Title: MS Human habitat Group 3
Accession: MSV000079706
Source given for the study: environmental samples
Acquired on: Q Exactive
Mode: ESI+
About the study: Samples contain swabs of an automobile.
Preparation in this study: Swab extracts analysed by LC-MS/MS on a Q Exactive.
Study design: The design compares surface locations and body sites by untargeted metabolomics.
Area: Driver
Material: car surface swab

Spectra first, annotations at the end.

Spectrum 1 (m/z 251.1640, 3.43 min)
133.101, 100; 175.112, 96 "C12H15O+ (C3H8O2 lost)"; 99.044, 92 "C5H7O2+"; 233.154, 84 "C15H21O2+ (H2O lost)"; 173.132, 68 "C13H17+ (C2H6O3 lost)"; 105.070, 67 "C8H9+"; 147.117, 62 "C11H15+"; 193.122, 53 "C12H17O2+ (C3H6O lost)"; 251.163, 52 "C15H23O3+ precursor"; 119.086, 52 "C9H11+"; 215.143, 49 "C15H19O+ (2 H2O lost)"; 95.086, 44 "C7H11+"; 107.086, 44 "C8H11+"; 93.070, 43 "C7H9+"; 81.070, 41 "C6H9+"; 85.065, 41 "C5H9O+"; 131.086, 41 "C10H11+"; 157.101, 40 "C12H13+ (C3H10O3 lost)"
Spectrum 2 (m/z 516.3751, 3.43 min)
133.086, 100; 115.076, 80 "C6H11O2+"; 173.117, 64 "C9H17O3+"; 191.128, 62 "C9H19O4+"; 75.045, 58 "C3H7O2+"; 117.091, 47 "C6H13O2+"; 113.060, 33 "C6H9O2+"; 249.170, 28 "C12H25O5+"; 499.347, 28 "C24H51O10+ (NH3 lost)"; 99.081, 26 "C6H11O+"; 97.065, 19 "C6H9O+"; 307.212, 17; 175.133, 12 "C9H19O3+"; 134.089, 8; 500.351, 8; 231.159, 7 "C12H23O4+"; 192.131, 7; 174.121, 6
Spectrum 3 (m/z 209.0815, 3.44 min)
149.060, 100 "C9H9O2+ (C2H4O2 lost)"; 121.065, 49 "C8H9O+ (C3H4O3 lost)"; 93.070, 44 "C7H9+"; 135.117, 41; 163.112, 37; 95.086, 37 "C7H11+"; 106.042, 36 "C7H6O+•"; 107.086, 35 "C8H11+"; 177.055, 30 "C10H9O3+ (CH4O lost)"; 145.101, 30; 153.091, 29 "C9H13O2+ (C2O2 lost)"; 99.045, 22 "C5H7O2+"; 125.060, 21 "C7H9O2+ (C4H4O2 lost)"; 81.071, 21 "C6H9+"; 95.050, 20 "C6H7O+"; 135.081, 20 "C9H11O+ (C2H2O3 lost)"; 79.055, 19 "C6H7+"; 93.034, 18 "C6H5O+"
Spectrum 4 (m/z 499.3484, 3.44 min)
133.086, 100; 115.076, 86 "C6H11O2+"; 75.045, 70 "C3H7O2+"; 173.117, 59 "C9H17O3+"; 117.091, 48 "C6H13O2+"; 191.128, 43 "C9H19O4+"; 113.060, 35 "C6H9O2+"; 99.081, 31 "C6H11O+"; 97.065, 23 "C6H9O+"; 249.170, 15 "C12H25O5+"; 89.060, 10 "C4H9O2+"; 175.133, 10 "C9H19O3+"; 307.212, 8 "C15H31O6+"; 91.040, 8 "C3H7O3+"; 134.089, 7; 174.120, 7; 447.346, 7; 192.131, 6
Spectrum 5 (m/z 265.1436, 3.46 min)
99.045, 100 "C5H7O2+"; 207.102, 62 "C12H15O3+ (C3H6O lost)"; 173.060, 56; 265.146, 48 "C15H21O4+ precursor"; 205.086, 47 "C12H13O3+ (C3H8O lost)"; 161.096, 31 "C11H13O+"; 145.065, 28 "C10H9O+"; 217.086, 28 "C13H13O3+ (C2H8O lost)"; 107.086, 26 "C8H11+"; 145.101, 26 "C11H13+"; 109.065, 26 "C7H9O+"; 147.080, 24 "C10H11O+"; 93.070, 24 "C7H9+"; 123.081, 24 "C8H11O+"; 249.148, 24; 119.086, 23 "C9H11+"; 149.096, 22 "C10H13O+"; 247.133, 22 "C15H19O3+ (H2O lost)"
Spectrum 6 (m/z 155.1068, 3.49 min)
95.086, 100 "C7H11+ (C2H4O2 lost)"; 109.102, 47 "C8H13+ (CH2O2 lost)"; 85.029, 31 "C4H5O2+ (C5H10 lost)"; 93.070, 19 "C7H9+ (C2H6O2 lost)"; 99.081, 19 "C6H11O+ (C3H4O lost)"; 137.096, 13 "C9H13O+ (H2O lost)"; 119.086, 13 "C9H11+ (2 H2O lost)"; 155.107, 12 "C9H15O2+ precursor"; 127.112, 11 "C8H15O+ (CO lost)"; 81.070, 11 "C6H9+ (C3H6O2 lost)"; 113.964, 11; 95.050, 10 "C6H7O+ (C3H8O lost)"; 96.089, 9; 91.055, 9 "C7H7+ (C2H8O2 lost)"; 99.044, 8 "C5H7O2+ (C4H8 lost)"; 113.060, 8 "C6H9O2+ (C3H6 lost)"; 131.974, 5; 110.105, 5
Spectrum 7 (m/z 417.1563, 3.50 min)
167.070, 100 "C9H11O3+"; 181.049, 64 "C9H9O4+"; 191.070, 55 "C11H11O3+"; 99.045, 43 "C5H7O2+"; 173.060, 21 "C11H9O2+"; 417.160, 18; 163.075, 15 "C10H11O2+"; 123.081, 14 "C8H11O+"; 168.074, 12; 131.049, 12 "C9H7O+"; 233.080, 11 "C13H13O4+"; 107.086, 11 "C8H11+"; 93.070, 10 "C7H9+"; 95.050, 10 "C6H7O+"; 95.086, 10 "C7H11+"; 105.070, 9 "C8H9+"; 387.144, 9 "C21H23O7+ (CH2O lost)"; 330.109, 9
Spectrum 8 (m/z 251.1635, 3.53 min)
251.162, 100 "C15H23O3+ precursor"; 133.101, 27; 233.154, 24 "C15H21O2+ (H2O lost)"; 93.070, 22 "C7H9+"; 175.112, 22 "C12H15O+ (C3H8O2 lost)"; 107.086, 19 "C8H11+"; 123.081, 18 "C8H11O+"; 125.096, 17 "C8H13O+"; 105.070, 17 "C8H9+"; 109.065, 15 "C7H9O+"; 95.086, 15 "C7H11+"; 147.117, 14 "C11H15+"; 99.044, 14 "C5H7O2+"; 85.065, 13 "C5H9O+"; 119.086, 13 "C9H11+"; 109.102, 13 "C8H13+"; 145.101, 13 "C11H13+"; 151.075, 13 "C9H11O2+"
Spectrum 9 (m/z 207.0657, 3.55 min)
207.065, 100 "C11H11O4+ precursor"; 149.060, 48 "C9H9O2+ (C2H2O2 lost)"; 121.065, 31 "C8H9O+ (C3H2O3 lost)"; 179.070, 28 "C10H11O3+ (CO lost)"; 191.107, 25; 177.055, 22 "C10H9O3+ (CH2O lost)"; 173.096, 22; 164.047, 21 "C9H8O3+•"; 106.042, 19 "C7H6O+•"; 147.044, 18 "C9H7O2+ (C2H4O2 lost)"; 149.096, 18; 91.055, 17 "C7H7+"; 119.049, 17 "C8H7O+ (C3H4O3 lost)"; 151.075, 17 "C9H11O2+ (C2O2 lost)"; 93.070, 14 "C7H9+"; 155.086, 14; 84.960, 13; 145.101, 12
Spectrum 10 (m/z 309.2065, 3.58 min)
149.096, 100 "C10H13O+"; 309.209, 59 "C18H29O4+ precursor"; 93.070, 56 "C7H9+"; 99.044, 51 "C5H7O2+"; 121.101, 39 "C9H13+"; 291.200, 39; 107.086, 37 "C8H11+"; 123.081, 33 "C8H11O+"; 163.112, 31 "C11H15O+"; 95.086, 27 "C7H11+"; 205.122, 27 "C13H17O2+"; 125.096, 26 "C8H13O+"; 119.086, 26 "C9H11+"; 81.070, 25 "C6H9+"; 109.065, 25 "C7H9O+"; 79.055, 23 "C6H7+"; 133.101, 22; 95.050, 22 "C6H7O+"
Spectrum 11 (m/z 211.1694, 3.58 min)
135.117, 100 "C10H15+ (C3H8O2 lost)"; 99.045, 94 "C5H7O2+"; 175.148, 61 "C13H19+ (2 H2O lost)"; 133.101, 53; 149.060, 36; 119.086, 31; 107.086, 31 "C8H11+"; 95.086, 28 "C7H11+"; 93.070, 24 "C7H9+"; 105.034, 22; 153.091, 21 "C9H13O2+ (C4H10 lost)"; 141.091, 20 "C8H13O2+ (C5H10 lost)"; 81.071, 19 "C6H9+"; 193.159, 15 "C13H21O+ (H2O lost)"; 83.086, 15 "C6H11+"; 193.122, 14; 105.070, 13 "C8H9+"; 147.117, 13 "C11H15+ (C2H8O2 lost)"
Spectrum 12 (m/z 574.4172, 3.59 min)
133.086, 100; 115.076, 89 "C6H11O2+"; 173.117, 68 "C9H17O3+"; 117.091, 65 "C6H13O2+"; 75.045, 58 "C3H7O2+"; 191.128, 56 "C9H19O4+"; 113.060, 33 "C6H9O2+"; 99.081, 29 "C6H11O+"; 249.169, 29 "C12H25O5+"; 97.065, 20 "C6H9O+"; 175.133, 18 "C9H19O3+"; 307.211, 17 "C15H31O6+"; 557.389, 14 "C27H57O11+ (NH3 lost)"; 231.159, 9 "C12H23O4+"; 365.253, 8; 134.089, 7; 174.121, 7; 192.131, 6
Spectrum 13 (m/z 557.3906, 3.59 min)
133.086, 100; 115.076, 95 "C6H11O2+"; 75.045, 74 "C3H7O2+"; 117.091, 67 "C6H13O2+"; 173.117, 62 "C9H17O3+"; 191.128, 42 "C9H19O4+"; 113.060, 34 "C6H9O2+"; 99.081, 33 "C6H11O+"; 97.065, 26 "C6H9O+"; 249.169, 16 "C12H25O5+"; 175.133, 14 "C9H19O3+"; 91.039, 9 "C3H7O3+"; 134.089, 8; 447.347, 8; 116.079, 7; 174.121, 7; 307.211, 7 "C15H31O6+"; 231.159, 6 "C12H23O4+"
Spectrum 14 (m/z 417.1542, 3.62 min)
167.070, 100 "C9H11O3+"; 181.049, 50 "C9H9O4+"; 191.070, 36 "C11H11O3+"; 99.044, 28 "C5H7O2+"; 173.060, 19 "C11H9O2+"; 387.143, 12 "C21H23O7+ (CH2O lost)"; 168.074, 11; 233.080, 10 "C13H13O4+"; 93.070, 7 "C7H9+"; 107.049, 7 "C7H7O+"; 182.053, 7; 107.086, 7 "C8H11+"; 109.065, 7 "C7H9O+"; 205.086, 7 "C12H13O3+"; 95.050, 6 "C6H7O+"; 131.049, 6 "C9H7O+"; 119.086, 6 "C9H11+"; 330.110, 6
Spectrum 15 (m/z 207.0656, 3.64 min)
207.065, 100 "C11H11O4+ precursor"; 149.060, 45 "C9H9O2+ (C2H2O2 lost)"; 121.065, 31 "C8H9O+ (C3H2O3 lost)"; 179.070, 29 "C10H11O3+ (CO lost)"; 164.047, 25 "C9H8O3+•"; 147.044, 23 "C9H7O2+ (C2H4O2 lost)"; 177.055, 20 "C10H9O3+ (CH2O lost)"; 106.042, 20 "C7H6O+•"; 119.049, 19 "C8H7O+ (C3H4O3 lost)"; 151.075, 18 "C9H11O2+ (C2O2 lost)"; 91.055, 16 "C7H7+"; 192.042, 11 "C10H8O4+•"; 93.070, 10 "C7H9+"; 181.086, 10; 93.034, 10 "C6H5O+"; 149.096, 10; 153.091, 9; 125.060, 8 "C7H9O2+ (C4H2O2 lost)"
Spectrum 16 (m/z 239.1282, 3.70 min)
105.034, 100 "C7H5O+"; 163.075, 87 "C10H11O2+ (C3H8O2 lost)"; 164.079, 12; 106.037, 9; 95.050, 3; 91.055, 1; 123.045, 1
Spectrum 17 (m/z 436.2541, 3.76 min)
245.138, 100 "C12H21O5+"; 231.122, 93 "C11H19O5+"; 227.128, 89 "C12H19O4+"; 401.217, 70 "C20H33O8+ (H2O + NH3 lost)"; 213.112, 69 "C11H17O4+"; 189.112, 61 "C9H17O4+"; 175.097, 53 "C8H15O4+"; 125.096, 52 "C8H13O+"; 83.086, 38 "C6H11+"; 97.102, 29 "C7H13+"; 111.081, 28 "C7H11O+"; 201.112, 27 "C10H17O4+"; 338.232, 26 "C19H32NO4+ (CH6O5 lost)"; 383.206, 24 "C20H31O7+ (2 H2O + NH3 lost)"; 157.086, 22 "C8H13O3+"; 402.220, 18; 246.142, 18; 129.055, 17 "C6H9O3+"
Spectrum 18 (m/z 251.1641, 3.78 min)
251.164, 100 "C15H23O3+ precursor"; 93.070, 53 "C7H9+"; 95.086, 49 "C7H11+"; 233.154, 47 "C15H21O2+ (H2O lost)"; 107.086, 45 "C8H11+"; 133.101, 43; 147.117, 42 "C11H15+"; 121.101, 39 "C9H13+"; 105.070, 38 "C8H9+"; 81.070, 38 "C6H9+"; 169.122, 35; 125.096, 34 "C8H13O+"; 85.065, 33 "C5H9O+"; 123.081, 33 "C8H11O+"; 99.044, 33 "C5H7O2+"; 175.112, 32 "C12H15O+ (C3H8O2 lost)"; 145.101, 31 "C11H13+"; 119.086, 30 "C9H11+"
Spectrum 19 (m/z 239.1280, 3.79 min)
105.034, 100 "C7H5O+"; 163.075, 95 "C10H11O2+ (C3H8O2 lost)"; 164.079, 14; 106.037, 9; 117.091, 4 "C6H13O2+"; 123.044, 3; 95.050, 2; 91.055, 1
Spectrum 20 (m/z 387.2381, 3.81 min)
125.096, 100 "C8H13O+"; 97.102, 91 "C7H13+"; 189.112, 70 "C9H17O4+"; 387.237, 56 "C20H35O7+ precursor"; 107.086, 34 "C8H11+"; 83.086, 30 "C6H11+"; 79.055, 24 "C6H7+"; 81.070, 16 "C6H9+"; 171.102, 15 "C9H15O3+"; 143.107, 15 "C8H15O2+"; 227.128, 13 "C12H19O4+"; 153.091, 10 "C9H13O2+"; 126.100, 10; 199.133, 9 "C11H19O3+"; 135.080, 8 "C9H11O+"; 98.105, 8; 190.116, 8; 245.138, 7 "C12H21O5+"

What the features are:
1 (251.1640): The ion is C15H23O3+. Estimated probability 1.00.
2 (516.3751): Likely formula C24H50O10 ([M+NH4]+, ion C24H54NO10+). Estimated probability 0.96.
3 (209.0815): The ion is C11H13O4+. Estimated probability 1.00.
4 (499.3484): Likely formula C24H50O10 ([M+H]+, ion C24H51O10+).
5 (265.1436): The ion is best explained as C15H21O4+.
6 (155.1068): The ion is C9H15O2+.
7 (417.1563): The ion is C22H25O8+. Estimated probability 0.96.
8 (251.1635): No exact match. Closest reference: 5-hydroxyculmorin, CC1(C)C(O)CCC2(C)C3C(O)CC2(C)C(O)C31 ([M+H-H2O]+ 237.1849), shifted by +13.9793 (+O -H2). Ion formula C15H23O3+. The formula is firmer than the structure.
9 (207.0657): The ion is C11H11O4+. Estimated probability 1.00.
Chance of each structure: 4-(hydroxymethyl)-5,7-dimethoxy-3H-2-benzofuran-1-one, COc1cc(OC)c2c(c1CO)COC2=O as [M+H-H2O]+, p=0.07; 5,7-dimethoxy-1-benzofuran-2-carbaldehyde, COc1cc(OC)c2oc(C=O)cc2c1 as [M+H]+, p=0.04; other, p=0.89
10 (309.2065): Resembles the [M+H-H2O]+ spectrum of FA 18:3;O2 (m/z 293.2111); the precursor differs by +O. That gives C18H29O4+. The formula is firmer than the structure.
11 (211.1694): Likely formula C13H22O2 ([M+H]+, ion C13H23O2+).
12 (574.4172): Likely formula C27H56O11 ([M+NH4]+, ion C27H60NO11+).
13 (557.3906): Likely formula C27H56O11 ([M+H]+, ion C27H57O11+). Estimated probability 0.96.
14 (417.1542): The ion is C22H25O8+. Estimated probability 0.96.
15 (207.0656): The ion is C11H11O4+.
Chance of each structure: 4-(hydroxymethyl)-5,7-dimethoxy-3H-2-benzofuran-1-one, COc1cc(OC)c2c(c1CO)COC2=O as [M+H-H2O]+, p=0.07; 5,7-dimethoxy-1-benzofuran-2-carbaldehyde, COc1cc(OC)c2oc(C=O)cc2c1 as [M+H]+, p=0.04; other, p=0.89
16 (239.1282): Likely formula C13H18O4 ([M+H]+, ion C13H19O4+). Class: Benzene and substituted derivatives.
17 (436.2541): The ion is C20H38NO9+. Class: Glycerolipids.
18 (251.1641): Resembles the [M+H-H2O]+ spectrum of 5-hydroxyculmorin (CC1(C)C(O)CCC2(C)C3C(O)CC2(C)C(O)C31, m/z 237.1849); the precursor differs by +O -H2. Ion formula C15H23O3+. The scaffold is a hypothesis.
19 (239.1280): Likely formula C13H18O4 ([M+H]+, ion C13H19O4+). Estimated probability 0.97.
20 (387.2381): The ion is C20H35O7+.
